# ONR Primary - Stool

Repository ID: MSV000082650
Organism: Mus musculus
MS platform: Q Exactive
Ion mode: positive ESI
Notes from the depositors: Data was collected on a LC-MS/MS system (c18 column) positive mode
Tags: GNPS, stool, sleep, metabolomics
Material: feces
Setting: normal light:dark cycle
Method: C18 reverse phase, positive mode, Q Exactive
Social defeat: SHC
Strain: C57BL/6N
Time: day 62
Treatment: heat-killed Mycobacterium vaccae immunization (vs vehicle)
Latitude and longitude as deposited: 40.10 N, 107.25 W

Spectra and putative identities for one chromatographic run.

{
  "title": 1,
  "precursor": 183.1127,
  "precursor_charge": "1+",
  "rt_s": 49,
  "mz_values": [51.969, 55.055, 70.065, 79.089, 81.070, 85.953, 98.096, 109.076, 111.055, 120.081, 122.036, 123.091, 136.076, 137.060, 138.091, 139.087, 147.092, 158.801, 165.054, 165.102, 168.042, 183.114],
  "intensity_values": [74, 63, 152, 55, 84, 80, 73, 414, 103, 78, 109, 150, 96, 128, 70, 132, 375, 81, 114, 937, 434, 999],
  "annotation": ["", "C4H7+ (C5H8N2O2 lost)", "C4H8N+ (C5H7NO2 lost)", "", "C6H9+ (C3H6N2O2 lost)", "", "C6H12N+ (C3H3NO2 lost)", "C6H9N2+ (C3H6O2 lost)", "C5H7N2O+ (C4H8O lost)", "C8H10N+ (CH5NO2 lost)", "C7H6O2+•", "C7H11N2+ (C2H4O2 lost)", "C8H10NO+ (CH5NO lost)", "C8H9O2+ (CH6N2 lost)", "C8H12NO+ (CH3NO lost)", "C7H11N2O+ (C2H4O lost)", "C9H11N2+ (2 H2O lost)", "", "", "C9H13N2O+ (H2O lost)", "", "precursor"]
}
Composition C9H15N2O2+; not identified further. Estimated probability 0.99.

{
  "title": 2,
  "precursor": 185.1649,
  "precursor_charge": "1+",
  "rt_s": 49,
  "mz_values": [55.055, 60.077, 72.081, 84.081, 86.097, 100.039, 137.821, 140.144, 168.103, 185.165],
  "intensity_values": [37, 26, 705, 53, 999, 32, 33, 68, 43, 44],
  "annotation": ["", "", "C4H10N+ (C6H11NO lost)", "C5H10N+ (C5H11NO lost)", "C5H12N+ (C5H9NO lost)", "", "", "C9H18N+ (CH3NO lost)", "", "precursor"]
}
Composition C10H21N2O+; not identified further. Likely class: Carboxylic acids and derivatives. Estimated probability 1.00.

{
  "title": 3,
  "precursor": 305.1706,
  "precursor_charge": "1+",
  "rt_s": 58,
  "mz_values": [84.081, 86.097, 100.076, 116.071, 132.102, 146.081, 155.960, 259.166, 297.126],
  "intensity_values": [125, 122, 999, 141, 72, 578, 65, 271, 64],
  "annotation": ["C5H10N+", "C5H12N+", "C5H10NO+", "C5H10NO2+ (C8H15NO4 lost)", "C6H14NO2+ (C7H11NO4 lost)", "C6H12NO3+ (C7H13NO3 lost)", "", "C12H23N2O4+ (CH2O2 lost)", ""]
}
Ion C13H25N2O6+, likely [M+H]+ of C13H24N2O6; structure open. Likely class: Carboxylic acids and derivatives. Estimated probability 0.99.
Chance of each structure for C13H24N2O6 [M+H]+: CCC(C)C(NC(=O)C(NC(C)C(=O)O)C(C)O)C(=O)O (in silico) 0.05; CCC(C)C(NC(=O)C(C)NC(C(=O)O)C(C)O)C(=O)O (in silico) 0.05; not listed 0.90

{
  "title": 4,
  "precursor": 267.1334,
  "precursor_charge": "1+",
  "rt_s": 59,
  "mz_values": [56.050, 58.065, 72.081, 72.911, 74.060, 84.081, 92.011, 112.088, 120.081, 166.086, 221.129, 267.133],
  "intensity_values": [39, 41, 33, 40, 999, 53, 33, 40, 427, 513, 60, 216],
  "annotation": ["C3H6N+", "C3H8N+", "C4H10N+ (C9H9NO4 lost)", "", "C3H8NO+ (C10H11NO3 lost)", "C5H10N+ (C8H9NO4 lost)", "", "", "C8H10N+ phenylalanine immonium", "C9H12NO2+ (*NC(Cc1ccccc1)C(=O)O)", "C12H17N2O2+ (CH2O2 lost)", "precursor"]
}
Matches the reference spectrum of H-Thr-Phe-OH. Formula C13H18N2O4, ion [M+H]+, structure N(C(=O)C(N)C(C)O)C(Cc1ccccc1)C(=O)O. Belongs to Carboxylic acids and derivatives.

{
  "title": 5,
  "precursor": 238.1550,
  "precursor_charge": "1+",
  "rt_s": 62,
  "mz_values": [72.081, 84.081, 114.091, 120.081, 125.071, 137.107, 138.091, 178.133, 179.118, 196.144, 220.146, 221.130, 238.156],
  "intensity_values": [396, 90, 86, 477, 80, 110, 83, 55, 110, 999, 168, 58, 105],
  "annotation": ["C4H10N+ (C8H10N2O2 lost)", "C5H10N+ (C7H10N2O2 lost)", "C6H12NO+ (C6H8N2O lost)", "C8H10N+ (C4H10N2O2 lost)", "C6H9N2O+ (C6H11NO lost)", "C8H13N2+ (C4H7NO2 lost)", "C8H12NO+ (C4H8N2O lost)", "C10H16N3+ (C2H4O2 lost)", "C10H15N2O+ (C2H5NO lost)", "C10H18N3O+ (C2H2O lost)", "", "", "precursor"]
}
Ion C12H20N3O2+, likely [M+H]+ of C12H19N3O2; structure open. Estimated probability 0.78.

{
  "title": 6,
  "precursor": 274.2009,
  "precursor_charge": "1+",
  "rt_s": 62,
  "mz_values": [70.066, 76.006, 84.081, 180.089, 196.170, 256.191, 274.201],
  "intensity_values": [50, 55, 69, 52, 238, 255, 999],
  "annotation": ["C4H8N+", "", "C5H10N+ (C9H18O4 lost)", "", "C12H22NO+ (C2H6O3 lost)", "C14H26NO3+ (H2O lost)", "precursor"]
}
Composition C14H28NO4+; not identified further. Estimated probability 0.99.

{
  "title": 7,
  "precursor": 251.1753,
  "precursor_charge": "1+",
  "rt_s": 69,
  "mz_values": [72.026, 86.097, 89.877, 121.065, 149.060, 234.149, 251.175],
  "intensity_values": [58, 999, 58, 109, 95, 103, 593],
  "annotation": ["", "C5H12N+ (C9H11NO2 lost)", "", "C8H9O+ (C6H14N2O lost)", "C9H9O2+ (C5H14N2 lost)", "C14H20NO2+ (NH3 lost)", "precursor"]
}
Ion C14H23N2O2+, likely [M+H]+ of C14H22N2O2; structure open. Estimated probability 0.94.
Chance of each structure for C14H22N2O2 [M+H]+: NCCCCCNC(=O)CCc1ccccc1O (in silico) 0.14; NCCCCCNC(=O)CCc1ccc(O)cc1 (in silico) 0.07; not listed 0.79

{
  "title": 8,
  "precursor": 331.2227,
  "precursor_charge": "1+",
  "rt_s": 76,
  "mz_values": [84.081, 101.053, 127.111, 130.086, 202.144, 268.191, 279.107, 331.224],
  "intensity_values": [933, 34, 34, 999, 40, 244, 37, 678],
  "annotation": ["C5H10N+", "", "", "C6H12NO2+", "", "C15H26NO3+ (CH5NO2 lost)", "", "precursor"]
}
Ion C16H31N2O5+, likely [M+H]+ of C16H30N2O5; structure open. Likely class: Carboxylic acids and derivatives. Estimated probability 0.96.
Chance of each structure for C16H30N2O5 [M+H]+: NC(CCCCNC(=O)CCCCCCCCC(=O)O)C(=O)O (in silico) 0.12; NCCCCC(NC(=O)CCCCCCCCC(=O)O)C(=O)O (in silico) 0.07; not listed 0.81

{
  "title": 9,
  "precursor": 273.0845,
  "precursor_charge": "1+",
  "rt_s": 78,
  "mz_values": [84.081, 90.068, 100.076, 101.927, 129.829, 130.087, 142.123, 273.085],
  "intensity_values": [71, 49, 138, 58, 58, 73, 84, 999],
  "annotation": ["C5H10N+ (C7H4NNaO4 lost)", "", "C5H10NO+ (C7H4NNaO3 lost)", "", "", "C6H12NO2+ (C6H2NNaO2 lost)", "", "precursor"]
}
Composition C12H14N2NaO4+; not identified further. Another ion of the same compound would help confirm this. Estimated probability 0.93.

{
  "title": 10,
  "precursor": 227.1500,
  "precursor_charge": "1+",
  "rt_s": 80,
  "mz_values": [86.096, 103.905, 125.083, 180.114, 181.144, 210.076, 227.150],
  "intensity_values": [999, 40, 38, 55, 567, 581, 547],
  "annotation": ["C5H12N+ (C5H7N3O2 lost)", "", "", "C9H14N3O+ (CH5NO lost)", "C9H17N4+ (CH2O2 lost)", "", "precursor"]
}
Ion C10H19N4O2+, likely [M+H]+ of C10H18N4O2; structure open. Likely class: Carboxylic acids and derivatives. Estimated probability 0.98.
Chance of each structure for C10H18N4O2 [M+H]+: CC(C)CC(NCc1cn(C)nn1)C(=O)O 0.32; CC(C)CC(NCc1ncnn1C)C(=O)O 0.03; not listed 0.65

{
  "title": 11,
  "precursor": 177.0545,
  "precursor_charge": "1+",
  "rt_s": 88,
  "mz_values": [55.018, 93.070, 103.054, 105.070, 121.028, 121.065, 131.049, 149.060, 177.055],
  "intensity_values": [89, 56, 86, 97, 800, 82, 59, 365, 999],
  "annotation": ["C3H3O+ (C7H6O2 lost)", "C7H9+ (C3O3 lost)", "C8H7+ (C2H2O3 lost)", "C8H9+ (C2O3 lost)", "C7H5O2+ (C3H4O lost)", "C8H9O+ (C2O2 lost)", "C9H7O+ (CH2O2 lost)", "C9H9O2+ (CO lost)", "precursor"]
}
Composition C10H9O3+; not identified further. Estimated probability 1.00.

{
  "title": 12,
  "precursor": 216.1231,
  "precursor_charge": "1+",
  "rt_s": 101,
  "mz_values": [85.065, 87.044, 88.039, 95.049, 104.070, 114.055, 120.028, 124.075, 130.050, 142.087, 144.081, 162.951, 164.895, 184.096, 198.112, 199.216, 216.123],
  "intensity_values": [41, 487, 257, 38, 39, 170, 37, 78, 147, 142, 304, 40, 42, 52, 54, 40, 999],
  "annotation": ["C5H9O+ (C5H9NO3 lost)", "C4H7O2+ (C6H11NO2 lost)", "C3H6NO2+ (C7H12O2 lost)", "C6H7O+ (C4H11NO3 lost)", "C4H10NO2+ (C6H8O2 lost)", "C5H8NO2+ (C5H10O2 lost)", "", "C7H10NO+ (C3H8O3 lost)", "C5H8NO3+ (C5H10O lost)", "C7H12NO2+ (C3H6O2 lost)", "C10H10N+ (H8O4 lost)", "", "", "C9H14NO3+ (CH4O lost)", "C10H16NO3+ (H2O lost)", "", "precursor"]
}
Composition C10H18NO4+; not identified further. Likely class: Carboxylic acids and derivatives. Estimated probability 0.97.

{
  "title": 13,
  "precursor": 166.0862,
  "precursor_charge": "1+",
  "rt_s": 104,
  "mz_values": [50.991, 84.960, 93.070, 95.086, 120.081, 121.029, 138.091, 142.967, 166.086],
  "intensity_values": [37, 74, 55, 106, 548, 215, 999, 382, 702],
  "annotation": ["", "", "C7H9+ (C2H3NO2 lost)", "C7H11+ (C2HNO2 lost)", "C8H10N+ (CH2O2 lost)", "C7H5O2+ (C2H7N lost)", "C8H12NO+ (CO lost)", "", "precursor"]
}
Composition C9H12NO2+; not identified further. Estimated probability 0.99.

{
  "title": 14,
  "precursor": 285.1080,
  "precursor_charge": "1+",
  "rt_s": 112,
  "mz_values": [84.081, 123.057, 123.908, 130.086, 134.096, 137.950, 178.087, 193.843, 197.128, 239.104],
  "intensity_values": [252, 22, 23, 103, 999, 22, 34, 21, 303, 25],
  "annotation": ["C5H10N+", "", "", "C6H12NO2+ (C6H5NO4 lost)", "C9H12N+ (C3H5NO6 lost)", "", "", "", "C10H17N2O2+ (C2O4 lost)", ""]
}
Ion C12H17N2O6+; neutral C12H16N2O6, RDBE 6; structure open.

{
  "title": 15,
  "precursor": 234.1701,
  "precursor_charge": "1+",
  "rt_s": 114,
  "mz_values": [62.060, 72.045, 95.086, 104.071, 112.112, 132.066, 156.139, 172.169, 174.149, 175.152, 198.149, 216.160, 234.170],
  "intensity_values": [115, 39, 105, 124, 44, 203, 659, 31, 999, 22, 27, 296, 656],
  "annotation": ["C2H8NO+ (C9H16O3 lost)", "", "C7H11+ (C4H13NO4 lost)", "C4H10NO2+ (C7H14O2 lost)", "C7H14N+ (C4H10O4 lost)", "C5H10NO3+ (C6H14O lost)", "C9H18NO+ (C2H6O3 lost)", "", "C9H20NO2+ (C2H4O2 lost)", "", "", "C11H22NO3+ (H2O lost)", "precursor"]
}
Ion C11H24NO4+, likely [M+H]+ of C11H23NO4; structure open. Estimated probability 0.99.
Chance of each structure for C11H23NO4 [M+H]+: CCCCCC(O)C(CC(=O)O)NCCO (in silico) 0.10; not listed 0.90

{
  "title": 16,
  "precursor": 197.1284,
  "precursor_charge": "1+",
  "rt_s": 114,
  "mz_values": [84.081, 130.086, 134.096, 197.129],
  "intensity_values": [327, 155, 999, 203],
  "annotation": ["C5H10N+ (C5H7NO2 lost)", "C6H12NO2+ (C4H5N lost)", "C9H12N+ (CH5NO2 lost)", "precursor"]
}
Composition C10H17N2O2+; not identified further. Likely class: Carboxylic acids and derivatives. Estimated probability 1.00.

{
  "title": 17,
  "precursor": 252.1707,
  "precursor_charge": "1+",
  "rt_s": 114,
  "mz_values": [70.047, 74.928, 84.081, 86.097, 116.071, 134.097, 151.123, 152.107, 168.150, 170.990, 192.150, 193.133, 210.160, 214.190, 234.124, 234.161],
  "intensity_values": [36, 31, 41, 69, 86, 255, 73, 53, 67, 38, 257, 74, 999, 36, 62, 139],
  "annotation": ["", "", "C5H10N+ (C8H12N2O2 lost)", "C5H12N+ (C8H10N2O2 lost)", "C5H10NO2+ (C8H12N2 lost)", "C9H12N+ (C4H10N2O2 lost)", "C9H15N2+ (C4H7NO2 lost)", "C9H14NO+ (C4H8N2O lost)", "C9H18N3+ (C4H4O2 lost)", "", "C11H18N3+ (C2H4O2 lost)", "C11H17N2O+ (C2H5NO lost)", "C11H20N3O+ (C2H2O lost)", "", "", "C13H20N3O+ (H2O lost)"]
}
Best ion formula, uncertain: C13H22N3O2+. Another ion of the same compound would help confirm this. Estimated probability 0.70.

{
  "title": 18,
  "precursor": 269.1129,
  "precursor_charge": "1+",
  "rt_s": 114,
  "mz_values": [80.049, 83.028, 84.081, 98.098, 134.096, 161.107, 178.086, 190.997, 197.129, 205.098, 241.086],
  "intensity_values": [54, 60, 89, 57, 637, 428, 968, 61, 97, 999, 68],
  "annotation": ["C5H6N+ (C7H11NO5 lost)", "", "C5H10N+ (C7H7NO5 lost)", "", "C9H12N+ (C3H5NO5 lost)", "C10H13N2+ (C2H4O5 lost)", "C10H12NO2+ (C2H5NO3 lost)", "", "C10H17N2O2+ (C2O3 lost)", "C11H13N2O2+ (CH2O2 + H2O lost)", ""]
}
Ion C12H17N2O5+, likely [M+H]+ of C12H16N2O5; structure open. Likely class: Carboxylic acids and derivatives. Estimated probability 0.96.
Chance of each structure for C12H16N2O5 [M+H]+: NC(CCCCn1c(C=O)ccc1C(=O)O)C(=O)O (in silico) 0.18; not listed 0.82

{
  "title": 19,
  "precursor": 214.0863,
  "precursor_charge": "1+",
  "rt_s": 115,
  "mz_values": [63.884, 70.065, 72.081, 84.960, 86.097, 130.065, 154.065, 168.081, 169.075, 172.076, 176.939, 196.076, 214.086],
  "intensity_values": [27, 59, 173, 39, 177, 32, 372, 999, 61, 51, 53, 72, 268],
  "annotation": ["", "", "", "", "", "", "C11H8N+ (C2H4O2 lost)", "C12H10N+ (CH2O2 lost)", "", "C11H10NO+ (C2H2O lost)", "", "C13H10NO+ (H2O lost)", "precursor"]
}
Ion C13H12NO2+, likely [M+H]+ of C13H11NO2; structure open. Estimated probability 0.73.

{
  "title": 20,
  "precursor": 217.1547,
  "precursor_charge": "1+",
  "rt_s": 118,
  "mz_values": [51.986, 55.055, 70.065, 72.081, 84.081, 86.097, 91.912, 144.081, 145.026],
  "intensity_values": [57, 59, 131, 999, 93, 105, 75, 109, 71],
  "annotation": ["", "C4H7+ (C6H14N2O3 lost)", "C4H8N+ (C6H13NO3 lost)", "C4H10N+ (C6H11NO3 lost)", "C5H10N+ (C5H11NO3 lost)", "C5H12N+ (C5H9NO3 lost)", "", "", ""]
}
Ion C10H21N2O3+, likely [M+H]+ of C10H20N2O3; structure open. Likely class: Carboxylic acids and derivatives. Estimated probability 0.94.

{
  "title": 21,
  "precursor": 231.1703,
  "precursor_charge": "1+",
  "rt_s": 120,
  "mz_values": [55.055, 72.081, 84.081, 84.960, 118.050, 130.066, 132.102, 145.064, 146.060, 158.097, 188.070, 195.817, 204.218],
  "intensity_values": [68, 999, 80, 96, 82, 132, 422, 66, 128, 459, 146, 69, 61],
  "annotation": ["C4H7+ (C7H16N2O3 lost)", "C4H10N+ (C7H13NO3 lost)", "C5H10N+ (C6H13NO3 lost)", "", "C4H8NO3+ (C7H15N lost)", "", "C6H14NO2+ (C5H9NO lost)", "", "", "", "", "", ""]
}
Ion C11H23N2O3+, likely [M+H]+ of C11H22N2O3; structure open. Likely class: Carboxylic acids and derivatives. Estimated probability 0.96.
Chance of each structure for C11H22N2O3 [M+H]+: Valylleucine, CC(C)CC(NC(=O)C(N)C(C)C)C(=O)O 0.18; ValylIsoleucine, CCC(C)C(NC(=O)C(N)C(C)C)C(=O)O 0.06; not listed 0.76

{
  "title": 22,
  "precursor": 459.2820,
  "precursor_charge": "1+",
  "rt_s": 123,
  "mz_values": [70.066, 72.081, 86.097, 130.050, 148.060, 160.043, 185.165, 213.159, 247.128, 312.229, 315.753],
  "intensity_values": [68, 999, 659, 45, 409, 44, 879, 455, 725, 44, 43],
  "annotation": ["C4H8N+", "C4H10N+", "C5H12N+", "C5H8NO3+", "C5H10NO4+", "", "C10H21N2O+", "C11H21N2O2+", "C10H19N2O5+", "C16H30N3O3+ (C5H9NO4 lost)", ""]
}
Ion C21H39N4O7+, likely [M+H]+ of C21H38N4O7; structure open. Likely class: Polypeptides. Estimated probability 1.00.

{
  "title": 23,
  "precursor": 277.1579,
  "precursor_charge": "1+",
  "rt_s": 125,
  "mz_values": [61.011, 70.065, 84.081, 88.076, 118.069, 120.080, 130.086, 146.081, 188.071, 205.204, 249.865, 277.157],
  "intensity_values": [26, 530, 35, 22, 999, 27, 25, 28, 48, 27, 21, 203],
  "annotation": ["C2H5S+", "C4H8N+", "C5H10N+ (C7H15NO3S lost)", "C4H10NO+ (C8H15NO2S lost)", "C5H12NS+ (C7H13NO3 lost)", "C8H10N+ (C4H15NO3S lost)", "C6H12NO2+ (C6H13NOS lost)", "", "", "", "", "precursor"]
}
Level 3: related to the [M+H]+ ion of Met-Leu, CSCCC(N)C(=O)NC(CC(C)C)C(=O)O, with +CH2 (+14.0157 Da). That gives C12H24N2O3S ([M+H]+). Most simply one more CH2 (methylated form or homolog), position undetermined. The scaffold is a hypothesis.

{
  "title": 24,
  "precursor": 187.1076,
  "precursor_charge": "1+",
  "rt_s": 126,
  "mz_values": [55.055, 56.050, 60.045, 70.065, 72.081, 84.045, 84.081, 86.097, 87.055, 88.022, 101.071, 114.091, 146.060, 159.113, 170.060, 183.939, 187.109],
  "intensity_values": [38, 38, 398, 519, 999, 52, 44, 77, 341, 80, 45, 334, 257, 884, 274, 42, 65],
  "annotation": ["", "", "C2H6NO+ (C6H9NO2 lost)", "C4H8N+ (C4H7NO3 lost)", "C4H10N+ (C4H5NO3 lost)", "C4H6NO+ (C4H9NO2 lost)", "C5H10N+ (C3H5NO3 lost)", "C5H12N+ (C3H3NO3 lost)", "C3H7N2O+ (C5H8O2 lost)", "", "C4H9N2O+ (C4H6O2 lost)", "C6H12NO+ (C2H3NO2 lost)", "", "C7H15N2O2+ (CO lost)", "", "", "precursor"]
}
Composition C8H15N2O3+; not identified further. Estimated probability 0.98.
Chance of each structure for C8H14N2O3 [M+H]+: 3-(hydroxymethyl)-6-propan-2-ylpiperazine-2,5-dione, CC(C)C1NC(=O)C(CO)NC1=O 0.26; not listed 0.74

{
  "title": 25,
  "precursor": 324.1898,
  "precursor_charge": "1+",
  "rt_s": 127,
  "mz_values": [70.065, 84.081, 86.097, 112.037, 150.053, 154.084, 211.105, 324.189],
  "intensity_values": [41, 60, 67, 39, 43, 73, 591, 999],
  "annotation": ["C4H8N+", "C5H10N+", "C5H12N+", "C3H7NNaO2+", "C6H9NNaO2+ (C8H18N2O2 lost)", "C6H13NNaO2+ (C8H14N2O2 lost)", "C8H16N2NaO3+ (C6H11NO lost)", "precursor"]
}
Ion C14H27N3NaO4+, likely [M+Na]+ of C14H27N3O4; structure open. Estimated probability 0.95.
